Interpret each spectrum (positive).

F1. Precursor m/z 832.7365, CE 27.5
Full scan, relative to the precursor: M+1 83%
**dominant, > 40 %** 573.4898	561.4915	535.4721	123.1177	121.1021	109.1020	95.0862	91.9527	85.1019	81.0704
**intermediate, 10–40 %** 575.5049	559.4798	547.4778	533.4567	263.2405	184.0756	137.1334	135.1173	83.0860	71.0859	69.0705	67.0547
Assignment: Composition C52H98NO6+; not identified further. (p = 1.00). It comes off at 20.1 min.
Annotated peaks: 67.0547: C5H7+; 69.0705: C5H9+; 71.0859: C5H11+; 81.0704: C6H9+; 83.0860: C6H11+; 85.1019: C6H13+; 95.0862: C7H11+; 109.1020: C8H13+; 121.1021: C9H13+; 123.1177: C9H15+; 135.1173: C10H15+; 137.1334: C10H17+; 184.0756: C12H10NO+; 533.4567: C34H61O4+; 535.4721: C34H63O4+; 547.4778: C35H63O4+; 561.4915: C36H65O4+; 573.4898: C37H65O4+; 575.5049: C37H67O4+

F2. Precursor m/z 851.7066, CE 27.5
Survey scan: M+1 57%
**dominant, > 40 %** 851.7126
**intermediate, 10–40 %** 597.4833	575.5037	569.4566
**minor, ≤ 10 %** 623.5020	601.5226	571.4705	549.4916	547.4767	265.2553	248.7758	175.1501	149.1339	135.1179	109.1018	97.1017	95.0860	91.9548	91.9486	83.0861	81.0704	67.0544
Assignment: Ion C53H96NaO6+, likely [M+Na]+ of C53H96O6; structure open. Class: Glycerolipids. (p = 0.91). It comes off at 20.2 min.
Annotated peaks: 67.0544: C5H7+; 81.0704: C6H9+; 83.0861: C6H11+; 95.0860: C7H11+; 97.1017: C7H13+; 109.1018: C8H13+; 135.1179: C10H15+; 149.1339: C11H17+; 175.1501: C13H19+; 265.2553: C18H33O+; 547.4767: C35H63O4+; 597.4833: C37H66NaO4+; 623.5020: C39H68NaO4+; 851.7126: C53H96NaO6+ precursor

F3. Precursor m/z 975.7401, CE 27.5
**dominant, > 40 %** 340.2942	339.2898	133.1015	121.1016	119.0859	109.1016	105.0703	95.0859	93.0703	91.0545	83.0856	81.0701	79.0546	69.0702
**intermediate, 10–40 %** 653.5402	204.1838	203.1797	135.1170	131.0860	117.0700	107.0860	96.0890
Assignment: Best ion formula, uncertain: C63H100NaO6+. It comes off at 20.2 min.
Annotated peaks: 69.0702: C5H9+; 79.0546: C6H7+; 81.0701: C6H9+; 83.0856: C6H11+; 91.0545: C7H7+; 93.0703: C7H9+; 95.0859: C7H11+; 105.0703: C8H9+; 107.0860: C8H11+; 109.1016: C8H13+; 117.0700: C9H9+; 119.0859: C9H11+; 121.1016: C9H13+; 131.0860: C10H11+; 133.1015: C10H13+; 135.1170: C10H15+; 203.1797: C15H23+

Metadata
Source: Mus musculus
MS platform: Thermo Q Exactive Orbitrap
Material: blood plasma
Treatment: vehicle
Medium: high-fat diet
This injection: sample source: Plasma; chromatography: Reversed phase; Thermo Acclaim C30 (150 x 2.1mm,3um)
Project: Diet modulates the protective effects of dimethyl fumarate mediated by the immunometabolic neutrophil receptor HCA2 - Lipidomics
